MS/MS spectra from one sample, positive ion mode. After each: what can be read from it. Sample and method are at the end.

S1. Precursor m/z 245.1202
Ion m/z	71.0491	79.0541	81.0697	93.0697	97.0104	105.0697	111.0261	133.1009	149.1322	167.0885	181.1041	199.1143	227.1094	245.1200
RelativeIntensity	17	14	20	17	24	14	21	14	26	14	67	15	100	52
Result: Composition C12H21O3S+; not identified further. (p = 0.99). Eluted at 268 s.
Annotated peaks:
m/z 245.1200 precursor
m/z 227.1094 C12H19O2S+ loss of H2O
m/z 199.1143 C11H19OS+ loss of CH2O2
m/z 181.1041 C11H17S+ loss of CH2O2 + H2O
m/z 167.0885 C10H15S+ loss of C2H6O3
m/z 149.1322 C11H17+ loss of CH4O3S
m/z 133.1009 C10H13+ loss of C2H8O3S
m/z 111.0261 C6H7S+ loss of C6H14O3
m/z 105.0697 C8H9+ loss of C4H12O3S
m/z 97.0104 C5H5S+ loss of C7H16O3
m/z 93.0697 C7H9+ loss of C5H12O3S
m/z 81.0697 C6H9+ loss of C6H12O3S
m/z 79.0541 C6H7+ loss of C6H14O3S
m/z 71.0491 C4H7O+ loss of C8H14O2S

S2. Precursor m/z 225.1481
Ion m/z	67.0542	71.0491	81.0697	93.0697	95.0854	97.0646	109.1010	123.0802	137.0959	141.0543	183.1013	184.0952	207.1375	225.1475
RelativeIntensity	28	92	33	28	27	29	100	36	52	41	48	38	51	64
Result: Likely formula C13H20O3 ([M+H]+, ion C13H21O3+). (p = 0.81). Eluted at 270 s.
Annotated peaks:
m/z 225.1475 precursor
m/z 207.1375 C13H19O2+ loss of H2O
m/z 183.1013 C10H15O3+ loss of C3H6
m/z 141.0543 C7H9O3+ loss of C6H12
m/z 137.0959 C9H13O+ loss of C4H8O2
m/z 123.0802 C8H11O+ loss of C5H10O2
m/z 109.1010 C8H13+ loss of C5H8O3
m/z 97.0646 C6H9O+ loss of C7H12O2
m/z 95.0854 C7H11+ loss of C6H10O3
m/z 93.0697 C7H9+ loss of C6H12O3
m/z 81.0697 C6H9+ loss of C7H12O3
m/z 71.0491 C4H7O+ loss of C9H14O2
m/z 67.0542 C5H7+ loss of C8H14O3

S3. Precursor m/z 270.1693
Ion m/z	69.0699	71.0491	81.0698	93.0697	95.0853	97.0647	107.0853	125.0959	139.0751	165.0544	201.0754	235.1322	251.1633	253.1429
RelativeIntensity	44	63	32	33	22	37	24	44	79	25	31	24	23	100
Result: Likely formula C14H20O4 ([M+NH4]+, ion C14H24NO4+). (p = 0.99). Eluted at 270 s.
Annotated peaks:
m/z 253.1429 C14H21O4+ loss of NH3
m/z 235.1322 C14H19O3+ loss of H2O + NH3
m/z 139.0751 C8H11O2+ loss of C6H13NO2
m/z 125.0959 C8H13O+ loss of C6H11NO3
m/z 107.0853 C8H11+ loss of C6H13NO4
m/z 97.0647 C6H9O+ loss of C8H15NO3
m/z 95.0853 C7H11+ loss of C7H13NO4
m/z 93.0697 C7H9+ loss of C7H15NO4
m/z 81.0698 C6H9+ loss of C8H15NO4
m/z 71.0491 C4H7O+ loss of C10H17NO3
m/z 69.0699 C5H9+

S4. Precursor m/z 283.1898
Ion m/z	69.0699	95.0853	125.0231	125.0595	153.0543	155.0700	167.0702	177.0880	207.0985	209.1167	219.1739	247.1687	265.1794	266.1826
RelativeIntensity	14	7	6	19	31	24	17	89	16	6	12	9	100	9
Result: Likely formula C16H26O4 ([M+H]+, ion C16H27O4+). (p = 0.99). Eluted at 272 s.
Annotated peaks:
m/z 265.1794 C16H25O3+ loss of H2O
m/z 247.1687 C16H23O2+ loss of 2 H2O
m/z 219.1739 C15H23O+ loss of CH2O2 + H2O
m/z 209.1167 C12H17O3+ loss of C4H10O
m/z 167.0702 C9H11O3+ loss of C7H16O
m/z 155.0700 C8H11O3+ loss of C8H16O
m/z 153.0543 C8H9O3+ loss of C8H18O
m/z 125.0595 C7H9O2+ loss of C9H18O2
m/z 125.0231 C6H5O3+ loss of C10H22O
m/z 95.0853 C7H11+ loss of C9H16O4
m/z 69.0699 C5H9+

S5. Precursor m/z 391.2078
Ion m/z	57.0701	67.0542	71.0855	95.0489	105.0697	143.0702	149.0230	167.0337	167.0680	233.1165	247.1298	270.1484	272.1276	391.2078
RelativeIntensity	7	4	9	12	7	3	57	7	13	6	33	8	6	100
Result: Likely formula C20H32O6 ([M+Na]+, ion C20H32NaO6+). (p = 0.95). Eluted at 274 s.
Ranked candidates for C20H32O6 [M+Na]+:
Platenolide A, CCC1CC(C)C(=O)C=CC=CCC(C)OC(=O)CC(O)C(OC)C1O: 0.07
COC1COC(=O)CC=C(C)C(C)C(OC)COC(=O)CC=C(C)C1C: 0.04
other: 0.89
Annotated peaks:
m/z 391.2078 precursor
m/z 247.1298 C13H20NaO3+ loss of C7H12O3
m/z 233.1165 C14H17O3+ loss of C6H15NaO3
m/z 167.0680 C7H12NaO3+
m/z 167.0337 C8H7O4+
m/z 149.0230 C8H5O3+
m/z 143.0702 C7H11O3+
m/z 105.0697 C8H9+
m/z 95.0489 C6H7O+
m/z 71.0855 C5H11+
m/z 67.0542 C5H7+
m/z 57.0701 C4H9+

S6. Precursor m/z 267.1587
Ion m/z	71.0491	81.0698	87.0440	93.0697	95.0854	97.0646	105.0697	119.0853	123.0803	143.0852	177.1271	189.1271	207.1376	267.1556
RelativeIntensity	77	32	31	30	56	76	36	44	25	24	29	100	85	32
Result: Composition C15H23O4+; not identified further. (p = 1.00). Eluted at 275 s.
Annotated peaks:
m/z 267.1556 precursor
m/z 207.1376 C13H19O2+ loss of C2H4O2
m/z 189.1271 C13H17O+ loss of C2H6O3
m/z 177.1271 C12H17O+ loss of C3H6O3
m/z 143.0852 C11H11+ loss of C4H12O4
m/z 123.0803 C8H11O+ loss of C7H12O3
m/z 119.0853 C9H11+ loss of C6H12O4
m/z 105.0697 C8H9+ loss of C7H14O4
m/z 97.0646 C6H9O+ loss of C9H14O3
m/z 95.0854 C7H11+ loss of C8H12O4
m/z 93.0697 C7H9+ loss of C8H14O4
m/z 87.0440 C4H7O2+ loss of C11H16O2
m/z 81.0698 C6H9+ loss of C9H14O4
m/z 71.0491 C4H7O+ loss of C11H16O3

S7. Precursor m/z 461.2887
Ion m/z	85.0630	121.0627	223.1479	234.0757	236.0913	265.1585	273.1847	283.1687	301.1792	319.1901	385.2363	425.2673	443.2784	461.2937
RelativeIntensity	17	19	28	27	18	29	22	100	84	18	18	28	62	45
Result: Composition C27H41O6+; not identified further. (p = 1.00). Eluted at 275 s.
Annotated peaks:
m/z 461.2937 precursor
m/z 443.2784 C27H39O5+ loss of H2O
m/z 425.2673 C27H37O4+ loss of 2 H2O
m/z 385.2363 C24H33O4+ loss of C3H8O2
m/z 319.1901 C19H27O4+ loss of C8H14O2
m/z 301.1792 C19H25O3+ loss of C8H16O3
m/z 283.1687 C19H23O2+ loss of C8H18O4
m/z 273.1847 C18H25O2+ loss of C9H16O4
m/z 223.1479 C17H19+

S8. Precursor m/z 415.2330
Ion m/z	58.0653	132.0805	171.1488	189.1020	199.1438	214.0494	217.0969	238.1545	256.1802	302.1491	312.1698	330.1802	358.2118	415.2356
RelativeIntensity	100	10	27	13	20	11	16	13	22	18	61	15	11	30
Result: [M+H]+ of C22H30N4O4. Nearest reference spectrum Tentoxin, O=C1NC(CC(C)C)C(=O)N(C)C(=Cc2ccccc2)C(=O)NCC(=O)N(C)C1C; the fit is partial, so an isomer is as likely. Belongs to Carboxylic acids and derivatives. Eluted at 275 s.
Annotated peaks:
m/z 415.2356 precursor
m/z 358.2118 C20H28N3O3+ loss of C2H3NO
m/z 330.1802 C18H24N3O3+ loss of C4H7NO
m/z 312.1698 C18H22N3O2+ loss of C4H9NO2
m/z 302.1491 C16H20N3O3+ loss of C6H11NO
m/z 256.1802 C16H22N3+ loss of C6H9NO4
m/z 238.1545 C12H20N3O2+ loss of C10H11NO2
m/z 217.0969 C12H13N2O2+ loss of C10H18N2O2
m/z 199.1438 C10H19N2O2+
m/z 189.1020 C11H13N2O+
m/z 171.1488 C9H19N2O+
m/z 132.0805 C9H10N+
m/z 58.0653 C3H8N+

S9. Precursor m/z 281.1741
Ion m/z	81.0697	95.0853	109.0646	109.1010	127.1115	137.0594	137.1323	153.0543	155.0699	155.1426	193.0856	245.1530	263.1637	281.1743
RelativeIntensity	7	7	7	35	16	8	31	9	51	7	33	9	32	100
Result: Likely formula C16H24O4 ([M+H]+, ion C16H25O4+). (p = 0.75). Eluted at 276 s.
Annotated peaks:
m/z 281.1743 precursor
m/z 263.1637 C16H23O3+ loss of H2O
m/z 245.1530 C16H21O2+ loss of 2 H2O
m/z 193.0856 C11H13O3+ loss of C5H12O
m/z 155.1426 C10H19O+ loss of C6H6O3
m/z 155.0699 C8H11O3+ loss of C8H14O
m/z 153.0543 C8H9O3+ loss of C8H16O
m/z 137.1323 C10H17+ loss of C6H8O4
m/z 137.0594 C8H9O2+ loss of C8H16O2
m/z 127.1115 C8H15O+ loss of C8H10O3
m/z 109.1010 C8H13+ loss of C8H12O4
m/z 109.0646 C7H9O+ loss of C9H16O3
m/z 95.0853 C7H11+ loss of C9H14O4
m/z 81.0697 C6H9+

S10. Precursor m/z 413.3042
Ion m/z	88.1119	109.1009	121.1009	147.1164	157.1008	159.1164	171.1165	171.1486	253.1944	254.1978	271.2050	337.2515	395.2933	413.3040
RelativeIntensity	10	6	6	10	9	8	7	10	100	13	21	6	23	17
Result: Composition C27H41O3+; not identified further. Likely class: Steroids and steroid derivatives. (p = 0.99). Eluted at 278 s.
Annotated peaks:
m/z 413.3040 precursor
m/z 395.2933 C27H39O2+ loss of H2O
m/z 337.2515 C24H33O+ loss of C3H8O2
m/z 271.2050 C19H27O+ loss of C8H14O2
m/z 253.1944 C19H25+ loss of C8H16O3
m/z 171.1165 C13H15+
m/z 159.1164 C12H15+
m/z 157.1008 C12H13+
m/z 147.1164 C11H15+
m/z 109.1009 C8H13+

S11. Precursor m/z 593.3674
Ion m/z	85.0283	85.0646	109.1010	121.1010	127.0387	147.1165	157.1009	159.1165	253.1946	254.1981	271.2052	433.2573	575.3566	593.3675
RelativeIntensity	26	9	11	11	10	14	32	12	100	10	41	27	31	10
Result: Likely formula C33H52O9 ([M+H]+, ion C33H53O9+). Likely class: Steroids and steroid derivatives. (p = 1.00). Eluted at 278 s.
Annotated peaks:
m/z 593.3675 precursor
m/z 575.3566 C33H51O8+ loss of H2O
m/z 433.2573 C25H37O6+ loss of C8H16O3
m/z 271.2052 C19H27O+
m/z 253.1946 C19H25+
m/z 159.1165 C12H15+
m/z 157.1009 C12H13+
m/z 147.1165 C11H15+
m/z 127.0387 C6H7O3+
m/z 109.1010 C8H13+
m/z 85.0646 C5H9O+
m/z 85.0283 C4H5O2+

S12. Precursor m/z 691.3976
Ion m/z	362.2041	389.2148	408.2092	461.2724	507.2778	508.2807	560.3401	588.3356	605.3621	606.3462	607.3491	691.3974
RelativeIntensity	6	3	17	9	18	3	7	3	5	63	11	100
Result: Unknown. Eluted at 279 s.

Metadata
Organism: Alternaria
Instrument: Q Exactive
Sample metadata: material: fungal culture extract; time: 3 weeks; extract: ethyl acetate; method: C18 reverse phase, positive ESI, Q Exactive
Dataset: Chemical and Genetic Fungal Diversity
